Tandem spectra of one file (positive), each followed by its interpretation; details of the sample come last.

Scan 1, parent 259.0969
161.0599 | 173 C10H9O2+ (C5H6O2 lost)
171.0805 | 35 C12H11O+ (C3H4O3 lost)
198.0669 | 21
199.0758 | 50 C13H11O2+ (C2H4O2 lost)
203.1068 | 25 C13H15O2+ (C2O2 lost)
209.0596 | 34 C14H9O2+ (CH6O2 lost)
213.0911 | 22 C14H13O2+ (CH2O2 lost)
216.0784 | 45 C13H12O3+•
231.1017 | 257 C14H15O3+ (CO lost)
259.0967 | 999 C15H15O4+ precursor
What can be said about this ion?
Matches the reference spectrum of Yangonin. Formula C15H14O4, ion [M+H]+, structure o1c(C=Cc2ccc(OC)cc2)cc(OC)cc1=O. Retention 773 s.

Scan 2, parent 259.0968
161.0600 | 178 C10H9O2+ (C5H6O2 lost)
171.0806 | 29 C12H11O+ (C3H4O3 lost)
199.0754 | 57 C13H11O2+ (C2H4O2 lost)
203.1074 | 30 C13H15O2+ (C2O2 lost)
209.0599 | 30 C14H9O2+ (CH6O2 lost)
213.0910 | 22 C14H13O2+ (CH2O2 lost)
216.0784 | 47 C13H12O3+•
227.0701 | 28 C14H11O3+ (CH4O lost)
231.1019 | 277 C14H15O3+ (CO lost)
259.0967 | 999 C15H15O4+ precursor
Identity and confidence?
Level 2: Yangonin | C15H14O4 | [M+H]+ | c1cc(OC)ccc1C=Cc1cc(OC)cc(=O)o1. Retention 785 s.

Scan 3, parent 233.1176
91.0548 | 266 C7H7+ benzyl/tropylium
117.0703 | 819 C9H9+ (C5H8O3 lost)
129.0701 | 71 C10H9+ (C4H8O3 lost)
155.0857 | 242 C12H11+ (C2H6O3 lost)
159.0807 | 90 C11H11O+ (C3H6O2 lost)
173.0966 | 41 C12H13O+ (C2H4O2 lost)
183.0807 | 120 C13H11O+ (CH6O2 lost)
187.1120 | 999 C13H15O+ (CH2O2 lost)
215.1070 | 200 C14H15O2+ (H2O lost)
233.1174 | 446 C14H17O3+ precursor
Annotation?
Neutral formula C14H16O3 ([M+H]+); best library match Dihydrokavain, SMILES COC1=CC(=O)OC(CCc2ccccc2)C1. Retention 774 s.

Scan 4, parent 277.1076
131.0494 | 209 C9H7O+ (C6H10O4 lost)
135.0443 | 968 C8H7O2+ methylenedioxybenzyl or methoxybenzoyl
161.0599 | 999 C10H9O2+ (C5H8O3 lost)
199.0756 | 49 C13H11O2+ (C2H6O3 lost)
217.0501 | 44 C12H9O4+ (C3H8O lost)
227.0704 | 144 C14H11O3+ (CH6O2 lost)
231.1011 | 68 C14H15O3+ (CH2O2 lost)
245.0810 | 85 C14H13O4+ (CH4O lost)
259.0970 | 64 C15H15O4+ (H2O lost)
277.1071 | 280 C15H17O5+ precursor
What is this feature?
[M+H]+, C15H16O5, COC1=CC(=O)OC(CCc2ccc3c(c2)OCO3)C1, 7,8-dihydromethysticin [level 2]. Retention 789 s.

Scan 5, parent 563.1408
209.0447 | 67 C10H9O5+
315.0856 | 84
327.0864 | 363 C18H15O6+
343.0812 | 31
357.0972 | 999 C19H17O7+
381.0979 | 77 C21H17O7+ (C5H10O7 lost)
423.1082 | 93 C23H19O8+ (C3H8O6 lost)
501.1382 | 66 C25H25O11+ (CH2O3 lost)
519.1487 | 42
563.1394 | 137 C26H27O14+ precursor
What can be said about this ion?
C26H27O14+; most likely C26H26O14 as [M+H]+. No structure assigned. Confidence 0.99. Retention 770 s.

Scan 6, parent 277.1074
131.0494 | 198 C9H7O+ (C6H10O4 lost)
135.0443 | 973 C8H7O2+ methylenedioxybenzyl or methoxybenzoyl
161.0599 | 999 C10H9O2+ (C5H8O3 lost)
199.0754 | 46 C13H11O2+ (C2H6O3 lost)
217.0504 | 38 C12H9O4+ (C3H8O lost)
227.0706 | 123 C14H11O3+ (CH6O2 lost)
231.1015 | 48 C14H15O3+ (CH2O2 lost)
245.0808 | 77 C14H13O4+ (CH4O lost)
259.0975 | 58 C15H15O4+ (H2O lost)
277.1075 | 255 C15H17O5+ precursor
What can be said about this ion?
Putatively 7,8-dihydromethysticin (C15H16O5, [M+H]+): COC1=CC(=O)OC(CCc2ccc3c(c2)OCO3)C1. Retention 777 s.

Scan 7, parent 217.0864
80.9484 | 61
111.0443 | 64 C6H7O2+ (C7H6O lost)
135.0442 | 999 C8H7O2+ (C5H6O lost)
155.0706 | 70
173.0602 | 104 C11H9O2+ (C2H4O lost)
173.0808 | 95
175.0754 | 147 C11H11O2+ (C2H2O lost)
187.0757 | 83 C12H11O2+ (CH2O lost)
199.0750 | 63 C13H11O2+ (H2O lost)
217.0854 | 414 C13H13O3+ precursor
Identity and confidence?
The ion is C13H13O3+. Confidence 1.00. Retention 769 s.

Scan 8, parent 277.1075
109.0654 | 34 C7H9O+ (C8H8O4 lost)
131.0494 | 231 C9H7O+ (C6H10O4 lost)
135.0443 | 957 C8H7O2+ methylenedioxybenzyl or methoxybenzoyl
161.0600 | 999 C10H9O2+ (C5H8O3 lost)
199.0759 | 47 C13H11O2+ (C2H6O3 lost)
227.0706 | 124 C14H11O3+ (CH6O2 lost)
231.1013 | 49 C14H15O3+ (CH2O2 lost)
245.0812 | 73 C14H13O4+ (CH4O lost)
259.0956 | 47
277.1075 | 234 C15H17O5+ precursor
Which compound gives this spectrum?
Level 2: 7,8-dihydromethysticin | C15H16O5 | [M+H]+ | COC1=CC(=O)OC(CCc2ccc3c(c2)OCO3)C1. Retention 766 s.

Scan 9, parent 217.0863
80.9484 | 61
95.0497 | 59 C6H7O+ (C7H6O2 lost)
135.0442 | 999 C8H7O2+ (C5H6O lost)
155.0703 | 88
159.0806 | 62 C11H11O+ (C2H2O2 lost)
173.0600 | 118 C11H9O2+ (C2H4O lost)
173.0813 | 114
175.0753 | 138 C11H11O2+ (C2H2O lost)
187.0754 | 90 C12H11O2+ (CH2O lost)
217.0855 | 410 C13H13O3+ precursor
Best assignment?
The ion is C13H13O3+. Confidence 1.00. Retention 783 s.

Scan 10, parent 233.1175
91.0548 | 279 C7H7+ benzyl/tropylium
117.0703 | 805 C9H9+ (C5H8O3 lost)
129.0702 | 82 C10H9+ (C4H8O3 lost)
141.0701 | 43 C11H9+ (C3H8O3 lost)
155.0857 | 251 C12H11+ (C2H6O3 lost)
159.0808 | 79 C11H11O+ (C3H6O2 lost)
183.0808 | 107 C13H11O+ (CH6O2 lost)
187.1121 | 999 C13H15O+ (CH2O2 lost)
215.1070 | 200 C14H15O2+ (H2O lost)
233.1175 | 416 C14H17O3+ precursor
Which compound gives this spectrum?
Level 2: Dihydrokavain | C14H16O3 | [M+H]+ | COC1=CC(=O)OC(CCc2ccccc2)C1. Retention 780 s.

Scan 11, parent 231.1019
91.0548 | 146 C7H7+ benzyl/tropylium
115.0546 | 999 C9H7+ (C5H8O3 lost)
129.0701 | 172 C10H9+ (C4H6O3 lost)
153.0700 | 356 C12H9+ (C2H6O3 lost)
155.0856 | 280 C12H11+ (C2H4O3 lost)
181.0649 | 302 C13H9O+ (CH6O2 lost)
185.0963 | 626 C13H13O+ (CH2O2 lost)
199.0755 | 172 C13H11O2+ (CH4O lost)
213.0911 | 195 C14H13O2+ (H2O lost)
231.1019 | 395 C14H15O3+ precursor
What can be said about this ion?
Putatively Kawain (C14H14O3, [M+H]+): COC1=CC(=O)OC(C=Cc2ccccc2)C1. Retention 782 s.

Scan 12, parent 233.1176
91.0548 | 260 C7H7+ benzyl/tropylium
117.0702 | 830 C9H9+ (C5H8O3 lost)
129.0701 | 83 C10H9+ (C4H8O3 lost)
155.0856 | 236 C12H11+ (C2H6O3 lost)
159.0807 | 81 C11H11O+ (C3H6O2 lost)
183.0807 | 104 C13H11O+ (CH6O2 lost)
187.1120 | 999 C13H15O+ (CH2O2 lost)
201.0912 | 50 C13H13O2+ (CH4O lost)
215.1070 | 193 C14H15O2+ (H2O lost)
233.1174 | 463 C14H17O3+ precursor
Annotation?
Dihydrokavain, C14H16O3, [M+H]+, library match (level 2). SMILES COC1=CC(=O)OC(CCc2ccccc2)C1. Retention 786 s.

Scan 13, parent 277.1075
131.0494 | 212 C9H7O+ (C6H10O4 lost)
135.0443 | 967 C8H7O2+ methylenedioxybenzyl or methoxybenzoyl
161.0599 | 999 C10H9O2+ (C5H8O3 lost)
199.0763 | 44 C13H11O2+ (C2H6O3 lost)
203.0711 | 44 C12H11O3+ (C3H6O2 lost)
227.0706 | 134 C14H11O3+ (CH6O2 lost)
231.1021 | 52 C14H15O3+ (CH2O2 lost)
245.0812 | 72 C14H13O4+ (CH4O lost)
259.0967 | 50 C15H15O4+ (H2O lost)
277.1073 | 242 C15H17O5+ precursor
Annotation?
[M+H]+ of 7,8-dihydromethysticin (C15H16O5); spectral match. COC1=CC(=O)OC(CCc2ccc3c(c2)OCO3)C1. Retention 783 s.

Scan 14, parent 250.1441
83.0498 | 419 C5H7O+ (C9H13NO2 lost)
91.0548 | 67 C7H7+ benzyl/tropylium
101.0603 | 76 C5H9O2+ (C9H11NO lost)
117.0702 | 282 C9H9+ (C5H11NO3 lost)
151.0754 | 82 C9H11O2+ (C5H9NO lost)
155.0856 | 62 C12H11+ (C2H9NO3 lost)
183.0804 | 45 C13H11O+ (CH9NO2 lost)
187.1119 | 502 C13H15O+ (CH5NO2 lost)
215.1072 | 92 C14H15O2+ (H2O + NH3 lost)
233.1173 | 999 C14H17O3+ (NH3 lost)
Annotation?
[M+NH4]+ of C14H16O3: Dihydrokavain, COC1=CC(=O)OC(CCc2ccccc2)C1. Confidence 0.91. Retention 772 s.
Ranked candidates for C14H16O3 [M+NH4]+: 91% Dihydrokavain, COC1=CC(=O)OC(CCc2ccccc2)C1 | 9% something else

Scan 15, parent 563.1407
209.0446 | 73 C10H9O5+
315.0866 | 93 C17H15O6+
327.0865 | 360 C18H15O6+
357.0971 | 999 C19H17O7+
381.0977 | 85 C21H17O7+ (C5H10O7 lost)
423.1081 | 93 C23H19O8+ (C3H8O6 lost)
501.1407 | 79 C25H25O11+ (CH2O3 lost)
519.1508 | 51 C25H27O12+ (CO2 lost)
545.1270 | 44
563.1375 | 151 C26H27O14+ precursor
What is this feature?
C26H27O14+; most likely C26H26O14 as [M+H]+. No structure assigned. Confidence 0.99. Retention 764 s.

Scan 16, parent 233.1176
91.0548 | 253 C7H7+ benzyl/tropylium
117.0703 | 795 C9H9+ (C5H8O3 lost)
129.0702 | 81 C10H9+ (C4H8O3 lost)
155.0857 | 236 C12H11+ (C2H6O3 lost)
159.0808 | 68 C11H11O+ (C3H6O2 lost)
173.0964 | 44 C12H13O+ (C2H4O2 lost)
183.0808 | 95 C13H11O+ (CH6O2 lost)
187.1121 | 999 C13H15O+ (CH2O2 lost)
215.1070 | 185 C14H15O2+ (H2O lost)
233.1175 | 439 C14H17O3+ precursor
Which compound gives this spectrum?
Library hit: Dihydrokavain; C14H16O3; [M+H]+; O=C1C=C(OC)CC(CCc2ccccc2)O1. Retention 791 s.

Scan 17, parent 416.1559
69.0342 | 108 C4H5O+
85.0291 | 711 C4H5O2+
97.0290 | 329 C5H5O2+
99.0447 | 123 C5H7O2+
105.0188 | 413 C3H5O4+
109.0289 | 247 C6H5O2+
127.0393 | 999 C6H7O3+
145.0498 | 614 C6H9O4+
159.0291 | 282 C6H7O5+
231.0502 | 296 C9H11O7+ (C9H15NO3 lost)
Annotation?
C18H26NO10+; most likely C18H22O10 as [M+NH4]+. No structure assigned. Confidence 0.99. Retention 786 s.

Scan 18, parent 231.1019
115.0546 | 999 C9H7+ (C5H8O3 lost)
129.0701 | 163 C10H9+ (C4H6O3 lost)
153.0700 | 324 C12H9+ (C2H6O3 lost)
155.0856 | 274 C12H11+ (C2H4O3 lost)
171.0806 | 131 C12H11O+ (C2H4O2 lost)
181.0650 | 307 C13H9O+ (CH6O2 lost)
185.0963 | 631 C13H13O+ (CH2O2 lost)
199.0755 | 168 C13H11O2+ (CH4O lost)
213.0912 | 196 C14H13O2+ (H2O lost)
231.1019 | 379 C14H15O3+ precursor
What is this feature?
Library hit: Kawain; C14H14O3; [M+H]+; COC1=CC(=O)OC(C=Cc2ccccc2)C1. Retention 771 s.

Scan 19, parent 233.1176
91.0548 | 261 C7H7+ benzyl/tropylium
117.0703 | 823 C9H9+ (C5H8O3 lost)
129.0702 | 85 C10H9+ (C4H8O3 lost)
155.0856 | 231 C12H11+ (C2H6O3 lost)
159.0806 | 88 C11H11O+ (C3H6O2 lost)
173.0963 | 41 C12H13O+ (C2H4O2 lost)
183.0807 | 107 C13H11O+ (CH6O2 lost)
187.1120 | 999 C13H15O+ (CH2O2 lost)
215.1070 | 190 C14H15O2+ (H2O lost)
233.1174 | 403 C14H17O3+ precursor
Identity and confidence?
C14H16O3, seen as [M+H]+. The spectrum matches Dihydrokavain, C(CC1CC(OC)=CC(=O)O1)c1ccccc1 (MSI level 2). Co-elutes with scan 14, which gives this ion as a fragment: possibly formed in the source. Retention 768 s.

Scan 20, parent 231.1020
91.0548 | 145 C7H7+ benzyl/tropylium
115.0546 | 999 C9H7+ (C5H8O3 lost)
129.0701 | 160 C10H9+ (C4H6O3 lost)
153.0700 | 314 C12H9+ (C2H6O3 lost)
155.0857 | 277 C12H11+ (C2H4O3 lost)
181.0649 | 290 C13H9O+ (CH6O2 lost)
185.0963 | 610 C13H13O+ (CH2O2 lost)
199.0756 | 172 C13H11O2+ (CH4O lost)
213.0912 | 203 C14H13O2+ (H2O lost)
231.1020 | 383 C14H15O3+ precursor
Best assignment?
[M+H]+ of Kawain (C14H14O3); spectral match. C(=Cc1ccccc1)C1CC(OC)=CC(=O)O1. Retention 776 s.

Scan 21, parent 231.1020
91.0548 | 152 C7H7+ benzyl/tropylium
115.0546 | 999 C9H7+ (C5H8O3 lost)
129.0702 | 174 C10H9+ (C4H6O3 lost)
153.0701 | 338 C12H9+ (C2H6O3 lost)
155.0857 | 279 C12H11+ (C2H4O3 lost)
181.0650 | 302 C13H9O+ (CH6O2 lost)
185.0963 | 620 C13H13O+ (CH2O2 lost)
199.0756 | 176 C13H11O2+ (CH4O lost)
213.0912 | 202 C14H13O2+ (H2O lost)
231.1019 | 387 C14H15O3+ precursor
Identity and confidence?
Neutral formula C14H14O3 ([M+H]+); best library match Kawain, SMILES COC1=CC(=O)OC(C=Cc2ccccc2)C1. Retention 765 s.

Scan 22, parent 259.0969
161.0599 | 190 C10H9O2+ (C5H6O2 lost)
171.0807 | 35 C12H11O+ (C3H4O3 lost)
185.0594 | 20 C12H9O2+ (C3H6O2 lost)
199.0757 | 62 C13H11O2+ (C2H4O2 lost)
203.1073 | 29 C13H15O2+ (C2O2 lost)
209.0603 | 39 C14H9O2+ (CH6O2 lost)
216.0781 | 48 C13H12O3+•
227.0703 | 25 C14H11O3+ (CH4O lost)
231.1018 | 276 C14H15O3+ (CO lost)
259.0967 | 999 C15H15O4+ precursor
Which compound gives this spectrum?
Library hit: Yangonin; C15H14O4; [M+H]+; c1(C=Cc2ccc(OC)cc2)cc(OC)cc(=O)o1. Retention 791 s.

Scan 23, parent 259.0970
161.0599 | 180 C10H9O2+ (C5H6O2 lost)
171.0810 | 35 C12H11O+ (C3H4O3 lost)
199.0757 | 63 C13H11O2+ (C2H4O2 lost)
203.1068 | 37 C13H15O2+ (C2O2 lost)
209.0602 | 38 C14H9O2+ (CH6O2 lost)
213.0913 | 23 C14H13O2+ (CH2O2 lost)
216.0782 | 43 C13H12O3+•
227.0706 | 25 C14H11O3+ (CH4O lost)
231.1018 | 285 C14H15O3+ (CO lost)
259.0967 | 999 C15H15O4+ precursor
Best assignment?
[M+H]+, C15H14O4, c1cc(C=Cc2cc(OC)cc(=O)o2)ccc1OC, Yangonin [level 2]. Retention 779 s.

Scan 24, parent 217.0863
80.9485 | 67
111.0444 | 60 C6H7O2+ (C7H6O lost)
135.0442 | 999 C8H7O2+ (C5H6O lost)
155.0708 | 81
173.0598 | 109 C11H9O2+ (C2H4O lost)
173.0810 | 108
175.0756 | 165 C11H11O2+ (C2H2O lost)
187.0755 | 76 C12H11O2+ (CH2O lost)
199.1523 | 90
217.0856 | 487 C13H13O3+ precursor
Identity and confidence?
The ion is C13H13O3+. Class: Benzodioxoles. Confidence 1.00. Retention 788 s.

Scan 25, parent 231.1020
91.0548 | 145 C7H7+ benzyl/tropylium
115.0546 | 999 C9H7+ (C5H8O3 lost)
129.0701 | 169 C10H9+ (C4H6O3 lost)
153.0700 | 330 C12H9+ (C2H6O3 lost)
155.0856 | 268 C12H11+ (C2H4O3 lost)
181.0649 | 290 C13H9O+ (CH6O2 lost)
185.0963 | 581 C13H13O+ (CH2O2 lost)
199.0756 | 158 C13H11O2+ (CH4O lost)
213.0911 | 203 C14H13O2+ (H2O lost)
231.1019 | 366 C14H15O3+ precursor
Which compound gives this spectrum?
Putatively Kawain (C14H14O3, [M+H]+): c1cccc(C=CC2CC(OC)=CC(=O)O2)c1 May be an in-source fragment of scan 22. Retention 794 s.

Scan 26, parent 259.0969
135.0444 | 21 C8H7O2+ (C7H8O2 lost)
161.0599 | 162 C10H9O2+ (C5H6O2 lost)
171.0805 | 27 C12H11O+ (C3H4O3 lost)
199.0755 | 56 C13H11O2+ (C2H4O2 lost)
203.1076 | 29 C13H15O2+ (C2O2 lost)
209.0599 | 37 C14H9O2+ (CH6O2 lost)
216.0784 | 46 C13H12O3+•
227.0699 | 19 C14H11O3+ (CH4O lost)
231.1019 | 265 C14H15O3+ (CO lost)
259.0967 | 999 C15H15O4+ precursor
Which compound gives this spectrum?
[M+H]+ of Yangonin (C15H14O4); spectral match. c1(C=Cc2ccc(OC)cc2)cc(OC)cc(=O)o1. Retention 767 s.

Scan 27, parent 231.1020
115.0546 | 999 C9H7+ (C5H8O3 lost)
129.0702 | 165 C10H9+ (C4H6O3 lost)
153.0701 | 324 C12H9+ (C2H6O3 lost)
155.0857 | 282 C12H11+ (C2H4O3 lost)
171.0806 | 135 C12H11O+ (C2H4O2 lost)
181.0650 | 294 C13H9O+ (CH6O2 lost)
185.0963 | 588 C13H13O+ (CH2O2 lost)
199.0756 | 165 C13H11O2+ (CH4O lost)
213.0912 | 196 C14H13O2+ (H2O lost)
231.1020 | 379 C14H15O3+ precursor
Identity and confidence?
Level 2: Kawain | C14H14O3 | [M+H]+ | COC1=CC(=O)OC(C=Cc2ccccc2)C1 Co-elutes with scan 22, which gives this ion as a fragment: possibly formed in the source. Retention 788 s.

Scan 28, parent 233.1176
91.0548 | 268 C7H7+ benzyl/tropylium
117.0702 | 813 C9H9+ (C5H8O3 lost)
129.0701 | 83 C10H9+ (C4H8O3 lost)
155.0856 | 231 C12H11+ (C2H6O3 lost)
159.0806 | 82 C11H11O+ (C3H6O2 lost)
183.0808 | 112 C13H11O+ (CH6O2 lost)
187.1120 | 999 C13H15O+ (CH2O2 lost)
201.0916 | 46 C13H13O2+ (CH4O lost)
215.1069 | 204 C14H15O2+ (H2O lost)
233.1174 | 453 C14H17O3+ precursor
Annotation?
[M+H]+, C14H16O3, COC1=CC(=O)OC(CCc2ccccc2)C1, Dihydrokavain [level 2]. Retention 762 s.

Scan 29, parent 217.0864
95.0497 | 59 C6H7O+ (C7H6O2 lost)
111.0444 | 51 C6H7O2+ (C7H6O lost)
135.0443 | 999 C8H7O2+ (C5H6O lost)
155.0708 | 69
159.0809 | 66 C11H11O+ (C2H2O2 lost)
173.0598 | 137 C11H9O2+ (C2H4O lost)
173.0816 | 102
175.0758 | 156 C11H11O2+ (C2H2O lost)
187.0758 | 97 C12H11O2+ (CH2O lost)
217.0856 | 433 C13H13O3+ precursor
Identity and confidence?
The ion is C13H13O3+. Confidence 1.00. Retention 776 s.

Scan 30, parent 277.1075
109.0651 | 43 C7H9O+ (C8H8O4 lost)
131.0493 | 204 C9H7O+ (C6H10O4 lost)
135.0443 | 999 C8H7O2+ methylenedioxybenzyl or methoxybenzoyl
161.0599 | 940 C10H9O2+ (C5H8O3 lost)
199.0755 | 45 C13H11O2+ (C2H6O3 lost)
227.0705 | 127 C14H11O3+ (CH6O2 lost)
231.1019 | 52 C14H15O3+ (CH2O2 lost)
245.0813 | 76 C14H13O4+ (CH4O lost)
259.0966 | 65 C15H15O4+ (H2O lost)
277.1078 | 237 C15H17O5+ precursor
Which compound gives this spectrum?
Level 2: 7,8-dihydromethysticin | C15H16O5 | [M+H]+ | COC1=CC(=O)OC(CCc2ccc3c(c2)OCO3)C1. Retention 771 s.

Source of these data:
Species: Piper auritum
Acquired on: Q Exactive
This injection: material: stem
Title: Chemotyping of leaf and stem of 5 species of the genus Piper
Keywords: piper
Accession: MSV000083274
